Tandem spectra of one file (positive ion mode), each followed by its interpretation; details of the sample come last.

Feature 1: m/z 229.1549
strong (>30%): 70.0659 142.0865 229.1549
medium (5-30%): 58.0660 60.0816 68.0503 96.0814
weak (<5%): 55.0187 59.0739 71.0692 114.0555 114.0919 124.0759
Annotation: Ion formula C11H21N2O3+; adduct and structure open. Likely class: Carboxylic acids and derivatives. Estimated probability 0.99. Observed at 70 s.
Peak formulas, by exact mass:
229.1549: precursor
142.0865: C7H12NO2+
114.0555: C5H8NO2+
96.0814: C6H10N+
70.0659: C4H8N+
68.0503: C4H6N+
60.0816: C3H10N+
58.0660: C3H8N+
Ranked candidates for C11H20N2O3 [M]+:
Tmap, CC(C(=O)N1CCCC1C(=O)[O-])[N+](C)(C)C: 0.30
none of these: 0.70

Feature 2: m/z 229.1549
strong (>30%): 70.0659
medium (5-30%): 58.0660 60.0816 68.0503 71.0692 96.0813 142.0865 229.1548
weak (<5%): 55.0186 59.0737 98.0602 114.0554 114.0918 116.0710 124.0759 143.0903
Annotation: Ion formula C11H21N2O3+; adduct and structure open. Estimated probability 0.99. Observed at 72 s.
Peak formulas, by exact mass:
229.1548: precursor
142.0865: C7H12NO2+
114.0554: C5H8NO2+
96.0813: C6H10N+
70.0659: C4H8N+
68.0503: C4H6N+
60.0816: C3H10N+
58.0660: C3H8N+
Ranked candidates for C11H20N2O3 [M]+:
Tmap, CC(C(=O)N1CCCC1C(=O)[O-])[N+](C)(C)C: 0.30
none of these: 0.70

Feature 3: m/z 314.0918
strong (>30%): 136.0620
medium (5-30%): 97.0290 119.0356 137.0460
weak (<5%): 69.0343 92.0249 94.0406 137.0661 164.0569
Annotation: [M+H]+ of C11H15N5O4S. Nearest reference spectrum 5'-Deoxy-5'-(methylsulfinyl)adenosine, CS(=O)CC1OC(n2cnc3c(N)ncnc32)C(O)C1O; the fit is partial, so an isomer is as likely. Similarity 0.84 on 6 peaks. Observed at 74 s.
Peak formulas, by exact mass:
164.0569: C6H6N5O+
136.0620: C5H6N5+
119.0356: C5H3N4+
97.0290: C5H5O2+
69.0343: C4H5O+

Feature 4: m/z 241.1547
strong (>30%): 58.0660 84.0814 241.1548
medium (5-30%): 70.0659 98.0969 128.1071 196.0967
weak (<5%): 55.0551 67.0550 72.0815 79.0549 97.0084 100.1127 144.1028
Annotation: Ion formula C12H21N2O3+; adduct and structure open. Estimated probability 1.00. Observed at 74 s.
Peak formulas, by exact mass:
241.1548: precursor
196.0967: C10H14NO3+
128.1071: C7H14NO+
98.0969: C6H12N+
84.0814: C5H10N+
70.0659: C4H8N+
58.0660: C3H8N+
55.0551: C4H7+
Ranked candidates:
N,N-dimethyl-prolyl-proline, C[N+]1(C)CCCC1C(=O)N1CCCC1C(=O)O as [M]+: 0.30
CN(C)CCC=CC(=O)N1CCCC1C(=O)O as [M+H]+ (in silico): 0.03
none of these: 0.67

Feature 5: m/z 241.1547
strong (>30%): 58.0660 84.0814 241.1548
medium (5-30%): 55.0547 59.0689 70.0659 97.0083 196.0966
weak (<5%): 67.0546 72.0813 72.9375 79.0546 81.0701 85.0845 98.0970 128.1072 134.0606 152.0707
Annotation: Ion formula C12H21N2O3+; adduct and structure open. Estimated probability 1.00. Observed at 75 s.
Peak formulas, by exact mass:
241.1548: precursor
196.0966: C10H14NO3+
152.0707: C8H10NO2+
128.1072: C7H14NO+
84.0814: C5H10N+
70.0659: C4H8N+
58.0660: C3H8N+
55.0547: C4H7+
Ranked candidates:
N,N-dimethyl-prolyl-proline, C[N+]1(C)CCCC1C(=O)N1CCCC1C(=O)O as [M]+: 0.30
CN(C)CCC=CC(=O)N1CCCC1C(=O)O as [M+H]+ (in silico): 0.03
none of these: 0.67

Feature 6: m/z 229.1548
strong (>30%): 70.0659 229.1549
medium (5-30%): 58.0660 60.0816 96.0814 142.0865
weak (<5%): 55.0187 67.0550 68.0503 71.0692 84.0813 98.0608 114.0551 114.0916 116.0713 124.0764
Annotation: Ion formula C11H21N2O3+; adduct and structure open. Estimated probability 0.99. Observed at 81 s.
Peak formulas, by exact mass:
229.1549: precursor
142.0865: C7H12NO2+
114.0551: C5H8NO2+
96.0814: C6H10N+
70.0659: C4H8N+
60.0816: C3H10N+
58.0660: C3H8N+
Ranked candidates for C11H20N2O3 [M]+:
Tmap, CC(C(=O)N1CCCC1C(=O)[O-])[N+](C)(C)C: 0.30
none of these: 0.70

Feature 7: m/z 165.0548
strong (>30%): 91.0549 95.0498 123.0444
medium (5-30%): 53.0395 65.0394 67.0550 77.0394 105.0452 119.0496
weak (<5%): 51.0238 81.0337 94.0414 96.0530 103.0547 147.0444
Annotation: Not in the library, but it fragments like 4-Hydroxybenzoic acid (O=C(O)c1ccc(O)cc1) offset by +26.0157 = +C2H2. (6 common, 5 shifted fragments) Ion C9H9O3+, neutral C9H8O3. Treat the relationship as a lead only. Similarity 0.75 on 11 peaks. Observed at 81 s.
Peak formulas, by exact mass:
147.0444: C9H7O2+
119.0496: C8H7O+
103.0547: C8H7+
95.0498: C6H7O+
91.0549: C7H7+
81.0337: C5H5O+
77.0394: C6H5+
67.0550: C5H7+
65.0394: C5H5+
53.0395: C4H5+
51.0238: C4H3+

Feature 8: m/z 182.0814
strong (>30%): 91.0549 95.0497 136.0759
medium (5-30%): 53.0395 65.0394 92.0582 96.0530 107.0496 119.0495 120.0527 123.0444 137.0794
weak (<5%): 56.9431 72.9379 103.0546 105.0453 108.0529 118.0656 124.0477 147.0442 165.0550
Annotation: Level 2: Tyrosine | C9H11NO3 | [M+H]+ | NC(Cc1ccc(O)cc1)C(=O)O. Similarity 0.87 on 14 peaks. Observed at 81 s.
Peak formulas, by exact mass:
165.0550: C9H9O3+
147.0442: C9H7O2+
136.0759: C8H10NO+ tyrosine immonium
123.0444: C7H7O2+
119.0495: C8H7O+
118.0656: C8H8N+
107.0496: C7H7O+ hydroxybenzyl
103.0546: C8H7+
95.0497: C6H7O+ from *c1ccc(O)cc1
91.0549: C7H7+ benzyl/tropylium
65.0394: C5H5+

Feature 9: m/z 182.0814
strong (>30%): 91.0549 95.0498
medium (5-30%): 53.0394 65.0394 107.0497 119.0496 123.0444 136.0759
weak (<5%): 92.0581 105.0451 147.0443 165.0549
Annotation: Tyrosine, C9H11NO3, [M+H]+, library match (level 2). SMILES NC(Cc1ccc(O)cc1)C(=O)O. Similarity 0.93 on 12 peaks. Observed at 82 s.
Peak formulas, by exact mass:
165.0549: C9H9O3+
147.0443: C9H7O2+
136.0759: C8H10NO+ tyrosine immonium
123.0444: C7H7O2+
119.0496: C8H7O+
107.0497: C7H7O+ hydroxybenzyl
95.0498: C6H7O+ from *c1ccc(O)cc1
91.0549: C7H7+ benzyl/tropylium
65.0394: C5H5+

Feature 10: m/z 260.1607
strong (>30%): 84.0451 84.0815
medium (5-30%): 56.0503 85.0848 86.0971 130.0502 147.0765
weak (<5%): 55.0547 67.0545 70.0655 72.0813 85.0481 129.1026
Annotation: Likely formula C11H21N3O4 ([M+H]+, ion C11H22N3O4+). Estimated probability 0.93. Observed at 84 s.
Peak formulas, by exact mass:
147.0765: C5H11N2O3+
130.0502: C5H8NO3+
86.0971: C5H12N+
84.0815: C5H10N+
84.0451: C4H6NO+
70.0655: C4H8N+
67.0545: C5H7+
56.0503: C3H6N+

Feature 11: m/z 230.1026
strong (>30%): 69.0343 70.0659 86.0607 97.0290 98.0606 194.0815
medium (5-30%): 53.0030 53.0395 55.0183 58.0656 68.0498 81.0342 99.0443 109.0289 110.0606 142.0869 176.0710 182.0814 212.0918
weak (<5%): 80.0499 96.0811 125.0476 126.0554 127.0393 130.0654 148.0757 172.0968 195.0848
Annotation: Ion formula C10H16NO5+; adduct and structure open. Estimated probability 1.00. Observed at 84 s.
Peak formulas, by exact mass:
212.0918: C10H14NO4+
194.0815: C10H12NO3+
182.0814: C9H12NO3+
176.0710: C10H10NO2+
142.0869: C7H12NO2+
127.0393: C6H7O3+
110.0606: C6H8NO+
109.0289: C6H5O2+
99.0443: C5H7O2+
98.0606: C5H8NO+
97.0290: C5H5O2+
86.0607: C4H8NO+
81.0342: C5H5O+
80.0499: C5H6N+
70.0659: C4H8N+
69.0343: C4H5O+
68.0498: C4H6N+
58.0656: C3H8N+
55.0183: C3H3O+
53.0395: C4H5+
53.0030: C3HO+
Ranked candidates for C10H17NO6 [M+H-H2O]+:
1-[(2,3,4,5-tetrahydroxyoxan-2-yl)methyl]pyrrolidin-2-one, O=C1CCCN1CC1(O)OCC(O)C(O)C1O: 0.21
O=C1CCCN1CC1(O)OC(CO)C(O)C1O (in silico): 0.08
none of these: 0.71

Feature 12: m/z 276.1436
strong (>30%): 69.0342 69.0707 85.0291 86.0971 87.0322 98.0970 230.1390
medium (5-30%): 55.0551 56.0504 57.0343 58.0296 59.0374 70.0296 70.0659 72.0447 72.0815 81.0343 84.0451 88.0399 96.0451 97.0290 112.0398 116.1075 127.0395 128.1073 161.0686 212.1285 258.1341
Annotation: Ion formula C12H22NO6+; adduct and structure open. Estimated probability 0.99. Observed at 85 s.
Peak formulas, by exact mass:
258.1341: C12H20NO5+
230.1390: C11H20NO4+
212.1285: C11H18NO3+
128.1073: C7H14NO+
127.0395: C6H7O3+
116.1075: C6H14NO+
112.0398: C5H6NO2+
98.0970: C6H12N+
97.0290: C5H5O2+
96.0451: C5H6NO+
88.0399: C3H6NO2+
86.0971: C5H12N+
85.0291: C4H5O2+
84.0451: C4H6NO+
81.0343: C5H5O+
72.0815: C4H10N+
72.0447: C3H6NO+
70.0659: C4H8N+
70.0296: C3H4NO+
69.0707: C5H9+
69.0342: C4H5O+
58.0296: C2H4NO+
57.0343: C3H5O+
56.0504: C3H6N+
55.0551: C4H7+
Ranked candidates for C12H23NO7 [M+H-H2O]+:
CC(C)CC(NC(C=O)C(O)C(O)C(O)CO)C(=O)O: 0.07
CCC(C)C(NC(C=O)C(O)C(O)C(O)CO)C(=O)O (in silico): 0.05
none of these: 0.88

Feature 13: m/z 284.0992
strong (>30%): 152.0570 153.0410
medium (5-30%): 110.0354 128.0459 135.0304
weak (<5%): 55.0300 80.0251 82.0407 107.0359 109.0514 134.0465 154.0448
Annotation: Likely formula C10H13N5O5 ([M+H]+, ion C10H14N5O5+). Likely class: Purine nucleosides. Estimated probability 0.98. Observed at 88 s.
Peak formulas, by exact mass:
153.0410: C5H5N4O2+
152.0570: C5H6N5O+
135.0304: C5H3N4O+
128.0459: C4H6N3O2+
110.0354: C4H4N3O+
55.0300: C2H3N2+
Ranked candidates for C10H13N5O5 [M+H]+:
Guanosine, Nc1nc2c(ncn2C2OC(CO)C(O)C2O)c(=O)[nH]1: 0.42
none of these: 0.58

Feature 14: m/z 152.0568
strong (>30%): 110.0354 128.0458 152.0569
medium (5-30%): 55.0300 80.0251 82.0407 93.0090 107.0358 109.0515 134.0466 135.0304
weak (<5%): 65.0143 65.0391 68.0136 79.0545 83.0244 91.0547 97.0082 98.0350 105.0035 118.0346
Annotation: Ion formula C5H6N5O+; adduct and structure open. Estimated probability 1.00. Observed at 88 s.
Peak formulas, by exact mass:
152.0569: precursor
135.0304: C5H3N4O+
134.0466: C5H4N5+
110.0354: C4H4N3O+
109.0515: C4H5N4+
107.0358: C4H3N4+
93.0090: C4HN2O+
82.0407: C3H4N3+
80.0251: C3H2N3+
65.0143: C3HN2+
55.0300: C2H3N2+

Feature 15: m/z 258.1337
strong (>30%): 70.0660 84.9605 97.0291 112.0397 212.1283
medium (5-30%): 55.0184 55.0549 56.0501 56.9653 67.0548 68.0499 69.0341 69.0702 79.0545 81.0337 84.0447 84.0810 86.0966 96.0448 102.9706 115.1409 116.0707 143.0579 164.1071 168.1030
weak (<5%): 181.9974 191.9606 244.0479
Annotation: Ion formula C12H20NO5+; adduct and structure open. Estimated probability 0.96. Observed at 89 s.
Peak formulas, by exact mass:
212.1283: C11H18NO3+
168.1030: C9H14NO2+
164.1071: C10H14NO+
116.0707: C5H10NO2+
112.0397: C5H6NO2+
97.0291: C5H5O2+
96.0448: C5H6NO+
86.0966: C5H12N+
84.0810: C5H10N+
84.0447: C4H6NO+
81.0337: C5H5O+
79.0545: C6H7+
70.0660: C4H8N+
69.0702: C5H9+
69.0341: C4H5O+
68.0499: C4H6N+
67.0548: C5H7+
56.0501: C3H6N+
55.0549: C4H7+
55.0184: C3H3O+

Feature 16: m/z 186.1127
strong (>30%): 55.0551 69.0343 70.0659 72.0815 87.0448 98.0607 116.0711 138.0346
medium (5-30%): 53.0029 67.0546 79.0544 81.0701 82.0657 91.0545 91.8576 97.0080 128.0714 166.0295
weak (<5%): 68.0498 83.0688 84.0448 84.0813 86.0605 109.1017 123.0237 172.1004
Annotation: Ion formula C9H16NO3+; adduct and structure open. Estimated probability 0.98. Observed at 90 s.
Peak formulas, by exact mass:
128.0714: C6H10NO2+
116.0711: C5H10NO2+
109.1017: C8H13+
98.0607: C5H8NO+
91.0545: C7H7+
87.0448: C4H7O2+
86.0605: C4H8NO+
84.0448: C4H6NO+
82.0657: C5H8N+
81.0701: C6H9+
79.0544: C6H7+
72.0815: C4H10N+
70.0659: C4H8N+
69.0343: C4H5O+
68.0498: C4H6N+
67.0546: C5H7+
55.0551: C4H7+
53.0029: C3HO+

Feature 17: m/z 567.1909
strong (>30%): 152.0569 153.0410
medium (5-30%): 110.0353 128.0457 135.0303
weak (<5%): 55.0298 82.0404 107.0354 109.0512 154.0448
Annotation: Ion formula C20H27N10O10+; adduct and structure open. Likely class: Purine nucleosides. Estimated probability 0.90. Observed at 90 s.
Peak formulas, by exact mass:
153.0410: C5H5N4O2+
152.0569: C5H6N5O+
135.0303: C5H3N4O+
128.0457: C4H6N3O2+
110.0353: C4H4N3O+
55.0298: C2H3N2+
Ranked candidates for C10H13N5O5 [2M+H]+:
Guanosine, Nc1nc2c(ncn2C2OC(CO)C(O)C2O)c(=O)[nH]1: 0.30
none of these: 0.70

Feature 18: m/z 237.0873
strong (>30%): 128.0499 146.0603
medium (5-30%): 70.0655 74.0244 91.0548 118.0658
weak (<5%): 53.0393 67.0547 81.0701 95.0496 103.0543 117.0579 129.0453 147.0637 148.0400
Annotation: Likely formula C11H12N2O4 ([M+H]+, ion C11H13N2O4+). Estimated probability 0.97. Observed at 90 s.
Peak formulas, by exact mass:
146.0603: C9H8NO+
128.0499: C9H6N+
118.0658: C8H8N+
91.0548: C7H7+
81.0701: C6H9+
74.0244: C2H4NO2+
70.0655: C4H8N+
Ranked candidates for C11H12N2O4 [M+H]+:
3-(3-hydroxy-2-oxo-2,3-dihydro-1H-indol-3-yl)-alanine, NC(CC1(O)C(=O)Nc2ccccc21)C(=O)O: 0.35
O=C(O)C1CC2c3ccccc3N(O)C2(O)N1: 0.09
O=C(O)C1CC2(O)c3cccc(O)c3NC2N1: 0.05
2-amino-3-[(3S)-3-hydroperoxyindol-3-yl]propanoic acid, NC(CC1(OO)C=Nc2ccccc21)C(=O)O: 0.05
2-amino-3-(1-hydroxy-2-oxo-3H-indol-3-yl)propanoic acid, NC(CC1C(=O)N(O)c2ccccc21)C(=O)O: 0.05
none of these: 0.41

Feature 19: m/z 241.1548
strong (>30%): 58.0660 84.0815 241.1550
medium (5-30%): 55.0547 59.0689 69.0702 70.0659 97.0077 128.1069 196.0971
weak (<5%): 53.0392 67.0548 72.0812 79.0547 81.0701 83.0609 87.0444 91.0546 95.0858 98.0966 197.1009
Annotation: Ion formula C12H21N2O3+; adduct and structure open. Estimated probability 1.00. Observed at 90 s.
Peak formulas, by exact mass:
241.1550: precursor
196.0971: C10H14NO3+
128.1069: C7H14NO+
84.0815: C5H10N+
70.0659: C4H8N+
69.0702: C5H9+
67.0548: C5H7+
58.0660: C3H8N+
55.0547: C4H7+
Ranked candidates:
N,N-dimethyl-prolyl-proline, C[N+]1(C)CCCC1C(=O)N1CCCC1C(=O)O as [M]+: 0.30
CN(C)CCC=CC(=O)N1CCCC1C(=O)O as [M+H]+ (in silico): 0.03
none of these: 0.67

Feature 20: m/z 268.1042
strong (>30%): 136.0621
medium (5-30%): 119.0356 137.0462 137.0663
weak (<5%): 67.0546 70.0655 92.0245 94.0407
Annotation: Level 2: Adenosine | C10H13N5O4 | [M+H]+ | Nc1ncnc2c1ncn2C1OC(CO)C(O)C1O. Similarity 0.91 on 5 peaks. Observed at 93 s.
Peak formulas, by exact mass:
137.0462: C5H5N4O+
136.0621: C5H6N5+ protonated adenine
119.0356: C5H3N4+
94.0407: C4H4N3+
92.0245: C4H2N3+

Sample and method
Mass spectrometer: Thermo-Fisher Q-Orbitrap MS/MS
Preparation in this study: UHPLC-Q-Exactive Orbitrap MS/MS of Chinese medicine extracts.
Study design: Non-targeted UHPLC-Q-Exactive screening of pyrrolizidine alkaloids in Chinese medicinal plants. Runs are plant extracts.
Data set: B metadata-massive datasets upload-2021-11-1
